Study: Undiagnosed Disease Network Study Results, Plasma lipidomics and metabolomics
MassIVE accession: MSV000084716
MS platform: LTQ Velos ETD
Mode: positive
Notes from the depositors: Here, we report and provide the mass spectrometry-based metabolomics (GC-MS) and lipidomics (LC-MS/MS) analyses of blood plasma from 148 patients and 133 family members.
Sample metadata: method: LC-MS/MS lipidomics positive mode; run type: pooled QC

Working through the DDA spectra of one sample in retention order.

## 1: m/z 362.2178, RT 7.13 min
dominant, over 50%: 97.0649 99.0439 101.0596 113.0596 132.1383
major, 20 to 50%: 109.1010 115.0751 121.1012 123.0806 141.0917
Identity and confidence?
The ion is C17H32NO7+.
Fragment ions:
  141.0917 = C8H13O2+
  123.0806 = C8H11O+
  121.1012 = C9H13+
  115.0751 = C6H11O2+
  113.0596 = C6H9O2+
  109.1010 = C8H13+
  101.0596 = C5H9O2+
  99.0439 = C5H7O2+
  97.0649 = C6H9O+

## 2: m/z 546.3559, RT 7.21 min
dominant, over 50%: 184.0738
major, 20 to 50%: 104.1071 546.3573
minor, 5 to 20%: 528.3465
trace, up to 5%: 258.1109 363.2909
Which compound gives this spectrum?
Level 3: LPC 20:3 | C28H52NO7P | [M+H]+.
Fragment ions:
  546.3573 = C28H53NO7P+ precursor
  528.3465 = C28H51NO6P+ (H2O lost)
  184.0738 = C5H15NO4P+
  104.1071 = C5H14NO+

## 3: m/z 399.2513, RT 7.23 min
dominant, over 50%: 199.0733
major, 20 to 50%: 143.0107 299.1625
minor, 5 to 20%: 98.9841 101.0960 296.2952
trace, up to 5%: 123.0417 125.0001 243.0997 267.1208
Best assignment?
Level 3: C18H39O7P | [M+H]+ | Tri(butoxyethyl)phosphate or isomer | O(CCCC)CCOP(=O)(OCCOCCCC)OCCOCCCC.
Fragment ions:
  299.1625 = C12H28O6P+
  243.0997 = C8H20O6P+
  199.0733 = C6H16O5P+
  143.0107 = C2H8O5P+
  125.0001 = C2H6O4P+
  101.0960 = C6H13O+
  98.9841 = H4O4P+

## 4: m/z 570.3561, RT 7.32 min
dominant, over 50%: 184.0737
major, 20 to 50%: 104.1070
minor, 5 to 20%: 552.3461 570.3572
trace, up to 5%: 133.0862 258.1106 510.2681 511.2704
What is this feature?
lysophosphatidylcholine; LPC 22:5; C30H52NO7P; [M+H]+.
Fragment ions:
  570.3572 = C30H53NO7P+ precursor
  552.3461 = C30H51NO6P+ (H2O lost)
  184.0737 = C5H15NO4P+
  104.1070 = C5H14NO+

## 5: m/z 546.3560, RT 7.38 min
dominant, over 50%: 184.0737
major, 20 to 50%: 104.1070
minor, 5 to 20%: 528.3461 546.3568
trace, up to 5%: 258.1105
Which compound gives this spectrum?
[M+H]+ of LPC 20:3, C28H52NO7P (rule-based lipid annotation).
Fragment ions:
  546.3568 = C28H53NO7P+ precursor
  528.3461 = C28H51NO6P+ (H2O lost)
  184.0737 = C5H15NO4P+
  104.1070 = C5H14NO+

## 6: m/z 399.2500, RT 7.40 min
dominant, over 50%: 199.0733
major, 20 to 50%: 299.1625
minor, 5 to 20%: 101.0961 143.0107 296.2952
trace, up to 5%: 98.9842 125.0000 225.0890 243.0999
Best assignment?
[M+H]+ of Tri(butoxyethyl)phosphate (C18H39O7P); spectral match. CCCCOCCOP(=O)(OCCOCCCC)OCCOCCCC.
Fragment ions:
  299.1625 = C12H28O6P+
  243.0999 = C8H20O6P+
  225.0890 = C8H18O5P+
  199.0733 = C6H16O5P+
  143.0107 = C2H8O5P+
  125.0000 = C2H6O4P+
  101.0961 = C6H13O+
  98.9842 = H4O4P+

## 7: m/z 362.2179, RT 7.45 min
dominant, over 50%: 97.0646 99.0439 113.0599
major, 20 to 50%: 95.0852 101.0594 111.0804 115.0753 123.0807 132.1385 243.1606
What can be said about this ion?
The ion is C17H32NO7+.
Fragment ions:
  243.1606 = C13H23O4+
  123.0807 = C8H11O+
  115.0753 = C6H11O2+
  113.0599 = C6H9O2+
  111.0804 = C7H11O+
  101.0594 = C5H9O2+
  99.0439 = C5H7O2+
  97.0646 = C6H9O+
  95.0852 = C7H11+

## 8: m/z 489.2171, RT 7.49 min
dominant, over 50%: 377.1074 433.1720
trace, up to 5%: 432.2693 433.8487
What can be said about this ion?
Not annotated.

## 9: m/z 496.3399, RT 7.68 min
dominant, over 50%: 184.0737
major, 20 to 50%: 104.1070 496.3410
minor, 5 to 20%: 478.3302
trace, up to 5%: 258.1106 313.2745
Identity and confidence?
Lipid: LPC 16:0 (C24H50NO7P, [M+H]+).
Fragment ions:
  496.3410 = C24H51NO7P+ precursor
  478.3302 = C24H49NO6P+ (H2O lost)
  184.0737 = C5H15NO4P+
  104.1070 = C5H14NO+

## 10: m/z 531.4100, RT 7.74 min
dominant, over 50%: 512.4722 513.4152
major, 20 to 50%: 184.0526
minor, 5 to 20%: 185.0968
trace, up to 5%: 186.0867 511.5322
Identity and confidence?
Unknown.

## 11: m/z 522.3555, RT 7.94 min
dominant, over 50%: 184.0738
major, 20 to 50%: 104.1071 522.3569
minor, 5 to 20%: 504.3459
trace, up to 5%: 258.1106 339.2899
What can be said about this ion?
Fragments are those of a lysophosphatidylcholine. Mass fits LPC 18:1, C26H52NO7P, as [M+H]+.
Fragment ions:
  522.3569 = C26H53NO7P+ precursor
  504.3459 = C26H51NO6P+ (H2O lost)
  184.0738 = C5H15NO4P+
  104.1071 = C5H14NO+

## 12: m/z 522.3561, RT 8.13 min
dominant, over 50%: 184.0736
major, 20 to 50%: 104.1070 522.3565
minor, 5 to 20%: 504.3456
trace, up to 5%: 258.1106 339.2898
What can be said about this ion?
[M+H]+ of LPC 18:1, C26H52NO7P (rule-based lipid annotation).
Fragment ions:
  522.3565 = C26H53NO7P+ precursor
  504.3456 = C26H51NO6P+ (H2O lost)
  184.0736 = C5H15NO4P+
  104.1070 = C5H14NO+

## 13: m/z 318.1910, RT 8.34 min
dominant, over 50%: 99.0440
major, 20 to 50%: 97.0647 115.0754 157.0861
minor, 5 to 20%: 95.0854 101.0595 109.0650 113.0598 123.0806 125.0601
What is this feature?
The ion is C15H28NO6+.
Fragment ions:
  157.0861 = C8H13O3+
  125.0601 = C7H9O2+
  123.0806 = C8H11O+
  115.0754 = C6H11O2+
  113.0598 = C6H9O2+
  109.0650 = C7H9O+
  101.0595 = C5H9O2+
  99.0440 = C5H7O2+
  97.0647 = C6H9O+
  95.0854 = C7H11+

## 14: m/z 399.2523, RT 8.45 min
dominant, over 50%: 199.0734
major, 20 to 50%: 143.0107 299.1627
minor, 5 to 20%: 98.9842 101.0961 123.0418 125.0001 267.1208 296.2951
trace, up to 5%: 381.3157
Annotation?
Formula C18H39O7P, ion [M+H]+. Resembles Tri(butoxyethyl)phosphate (CCCCOCCOP(=O)(OCCOCCCC)OCCOCCCC) but not peak for peak; possibly an isomer.
Fragment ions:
  299.1627 = C12H28O6P+
  199.0734 = C6H16O5P+
  143.0107 = C2H8O5P+
  125.0001 = C2H6O4P+
  101.0961 = C6H13O+
  98.9842 = H4O4P+

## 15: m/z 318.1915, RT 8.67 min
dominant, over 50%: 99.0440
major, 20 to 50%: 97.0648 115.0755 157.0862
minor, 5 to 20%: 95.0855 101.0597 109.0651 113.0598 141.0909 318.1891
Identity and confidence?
Ion C15H28NO6+, likely [M+NH4]+ of C15H24O6; structure open.
Fragment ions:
  318.1891 = C15H28NO6+ precursor
  157.0862 = C8H13O3+
  141.0909 = C8H13O2+
  115.0755 = C6H11O2+
  113.0598 = C6H9O2+
  109.0651 = C7H9O+
  101.0597 = C5H9O2+
  99.0440 = C5H7O2+
  97.0648 = C6H9O+
  95.0855 = C7H11+

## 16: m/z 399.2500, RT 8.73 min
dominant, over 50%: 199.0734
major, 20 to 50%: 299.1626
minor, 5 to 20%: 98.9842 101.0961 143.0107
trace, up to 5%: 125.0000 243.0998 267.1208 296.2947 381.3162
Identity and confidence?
[M+H]+ of Tri(butoxyethyl)phosphate (C18H39O7P); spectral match. CCCCOCCOP(=O)(OCCOCCCC)OCCOCCCC.
Fragment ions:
  299.1626 = C12H28O6P+
  243.0998 = C8H20O6P+
  199.0734 = C6H16O5P+
  143.0107 = C2H8O5P+
  125.0000 = C2H6O4P+
  101.0961 = C6H13O+
  98.9842 = H4O4P+

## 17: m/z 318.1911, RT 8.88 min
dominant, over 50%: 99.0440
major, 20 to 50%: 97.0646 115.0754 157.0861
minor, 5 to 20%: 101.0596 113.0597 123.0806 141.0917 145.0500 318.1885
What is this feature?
The ion is C15H28NO6+.
Fragment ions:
  318.1885 = C15H28NO6+ precursor
  157.0861 = C8H13O3+
  145.0500 = C6H9O4+
  141.0917 = C8H13O2+
  123.0806 = C8H11O+
  115.0754 = C6H11O2+
  113.0597 = C6H9O2+
  101.0596 = C5H9O2+
  99.0440 = C5H7O2+
  97.0646 = C6H9O+

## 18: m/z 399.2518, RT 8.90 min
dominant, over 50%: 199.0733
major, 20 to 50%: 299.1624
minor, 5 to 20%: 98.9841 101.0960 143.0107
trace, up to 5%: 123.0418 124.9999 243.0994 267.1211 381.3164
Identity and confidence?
Formula C18H39O7P, ion [M+H]+. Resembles Tri(butoxyethyl)phosphate (CCCCOCCOP(=O)(OCCOCCCC)OCCOCCCC) but not peak for peak; possibly an isomer.
Fragment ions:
  299.1624 = C12H28O6P+
  243.0994 = C8H20O6P+
  199.0733 = C6H16O5P+
  143.0107 = C2H8O5P+
  124.9999 = C2H6O4P+
  101.0960 = C6H13O+
  98.9841 = H4O4P+

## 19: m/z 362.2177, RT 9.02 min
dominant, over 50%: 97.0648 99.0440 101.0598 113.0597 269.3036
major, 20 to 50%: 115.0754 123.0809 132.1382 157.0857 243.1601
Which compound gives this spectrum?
The ion is C17H32NO7+.
Fragment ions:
  243.1601 = C13H23O4+
  157.0857 = C8H13O3+
  123.0809 = C8H11O+
  115.0754 = C6H11O2+
  113.0597 = C6H9O2+
  101.0598 = C5H9O2+
  99.0440 = C5H7O2+
  97.0648 = C6H9O+

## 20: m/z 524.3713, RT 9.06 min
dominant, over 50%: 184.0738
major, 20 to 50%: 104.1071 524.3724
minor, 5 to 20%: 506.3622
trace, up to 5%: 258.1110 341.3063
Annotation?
Fragments are those of a lysophosphatidylcholine. Mass fits LPC 18:0, C26H54NO7P, as [M+H]+. Branching and the place of the chain on the backbone are not determined.
Fragment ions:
  524.3724 = C26H55NO7P+ precursor
  506.3622 = C26H53NO6P+ (H2O lost)
  184.0738 = C5H15NO4P+
  104.1071 = C5H14NO+

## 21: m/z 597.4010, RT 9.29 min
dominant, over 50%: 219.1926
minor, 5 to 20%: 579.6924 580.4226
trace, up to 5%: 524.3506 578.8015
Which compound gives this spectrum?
Unassigned.

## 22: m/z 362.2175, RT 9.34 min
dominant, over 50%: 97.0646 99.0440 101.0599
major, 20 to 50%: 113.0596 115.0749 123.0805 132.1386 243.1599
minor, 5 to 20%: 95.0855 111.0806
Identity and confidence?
The ion is C17H32NO7+.
Fragment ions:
  243.1599 = C13H23O4+
  123.0805 = C8H11O+
  115.0749 = C6H11O2+
  113.0596 = C6H9O2+
  111.0806 = C7H11O+
  101.0599 = C5H9O2+
  99.0440 = C5H7O2+
  97.0646 = C6H9O+
  95.0855 = C7H11+

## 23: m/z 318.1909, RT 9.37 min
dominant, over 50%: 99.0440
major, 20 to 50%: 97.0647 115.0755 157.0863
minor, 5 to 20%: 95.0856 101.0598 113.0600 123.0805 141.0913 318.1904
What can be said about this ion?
The ion is C15H28NO6+.
Fragment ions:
  318.1904 = C15H28NO6+ precursor
  157.0863 = C8H13O3+
  141.0913 = C8H13O2+
  123.0805 = C8H11O+
  115.0755 = C6H11O2+
  113.0600 = C6H9O2+
  101.0598 = C5H9O2+
  99.0440 = C5H7O2+
  97.0647 = C6H9O+
  95.0856 = C7H11+

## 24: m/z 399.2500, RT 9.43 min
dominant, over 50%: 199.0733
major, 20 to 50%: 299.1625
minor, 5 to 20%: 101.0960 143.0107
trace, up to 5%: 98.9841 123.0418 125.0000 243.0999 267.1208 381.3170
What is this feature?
Putatively Tri(butoxyethyl)phosphate (C18H39O7P, [M+H]+): CCCCOCCOP(=O)(OCCOCCCC)OCCOCCCC.
Fragment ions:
  299.1625 = C12H28O6P+
  243.0999 = C8H20O6P+
  199.0733 = C6H16O5P+
  143.0107 = C2H8O5P+
  125.0000 = C2H6O4P+
  101.0960 = C6H13O+
  98.9841 = H4O4P+

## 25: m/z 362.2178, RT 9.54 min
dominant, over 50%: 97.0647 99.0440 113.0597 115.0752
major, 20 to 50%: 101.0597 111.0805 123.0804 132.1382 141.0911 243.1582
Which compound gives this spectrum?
The ion is C17H32NO7+.
Fragment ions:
  243.1582 = C13H23O4+
  141.0911 = C8H13O2+
  123.0804 = C8H11O+
  115.0752 = C6H11O2+
  113.0597 = C6H9O2+
  111.0805 = C7H11O+
  101.0597 = C5H9O2+
  99.0440 = C5H7O2+
  97.0647 = C6H9O+

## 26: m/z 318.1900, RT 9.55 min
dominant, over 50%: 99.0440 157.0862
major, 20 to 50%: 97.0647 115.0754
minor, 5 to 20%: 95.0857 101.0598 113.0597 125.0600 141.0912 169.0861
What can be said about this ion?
Ion C15H28NO6+, likely [M+NH4]+ of C15H24O6; structure open.
Fragment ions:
  169.0861 = C9H13O3+
  157.0862 = C8H13O3+
  141.0912 = C8H13O2+
  125.0600 = C7H9O2+
  115.0754 = C6H11O2+
  113.0597 = C6H9O2+
  101.0598 = C5H9O2+
  99.0440 = C5H7O2+
  97.0647 = C6H9O+
  95.0857 = C7H11+

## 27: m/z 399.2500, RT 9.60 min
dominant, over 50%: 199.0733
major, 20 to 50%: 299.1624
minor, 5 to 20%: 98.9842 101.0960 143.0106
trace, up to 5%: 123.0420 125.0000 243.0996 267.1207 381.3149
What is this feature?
Formula C18H39O7P, ion [M+H]+. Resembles Tri(butoxyethyl)phosphate (CCCCOCCOP(=O)(OCCOCCCC)OCCOCCCC) but not peak for peak; possibly an isomer.
Fragment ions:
  299.1624 = C12H28O6P+
  243.0996 = C8H20O6P+
  199.0733 = C6H16O5P+
  143.0106 = C2H8O5P+
  125.0000 = C2H6O4P+
  101.0960 = C6H13O+
  98.9842 = H4O4P+

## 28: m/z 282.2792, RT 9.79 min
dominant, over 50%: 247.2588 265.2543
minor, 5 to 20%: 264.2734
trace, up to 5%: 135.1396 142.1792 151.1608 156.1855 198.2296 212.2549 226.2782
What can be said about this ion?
The ion is C18H36NO+.
Fragment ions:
  265.2543 = C18H33O+ (NH3 lost)

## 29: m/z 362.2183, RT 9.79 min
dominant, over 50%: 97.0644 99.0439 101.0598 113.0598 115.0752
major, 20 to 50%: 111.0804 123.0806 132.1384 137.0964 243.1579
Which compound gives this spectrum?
The ion is C17H32NO7+.
Fragment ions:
  137.0964 = C9H13O+
  123.0806 = C8H11O+
  115.0752 = C6H11O2+
  113.0598 = C6H9O2+
  111.0804 = C7H11O+
  101.0598 = C5H9O2+
  99.0439 = C5H7O2+
  97.0644 = C6H9O+

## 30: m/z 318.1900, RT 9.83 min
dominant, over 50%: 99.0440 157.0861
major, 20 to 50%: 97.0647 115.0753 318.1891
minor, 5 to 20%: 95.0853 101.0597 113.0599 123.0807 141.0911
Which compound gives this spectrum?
Ion C15H28NO6+, likely [M+NH4]+ of C15H24O6; structure open.
Fragment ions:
  318.1891 = C15H28NO6+ precursor
  157.0861 = C8H13O3+
  141.0911 = C8H13O2+
  123.0807 = C8H11O+
  115.0753 = C6H11O2+
  113.0599 = C6H9O2+
  101.0597 = C5H9O2+
  99.0440 = C5H7O2+
  97.0647 = C6H9O+
  95.0853 = C7H11+
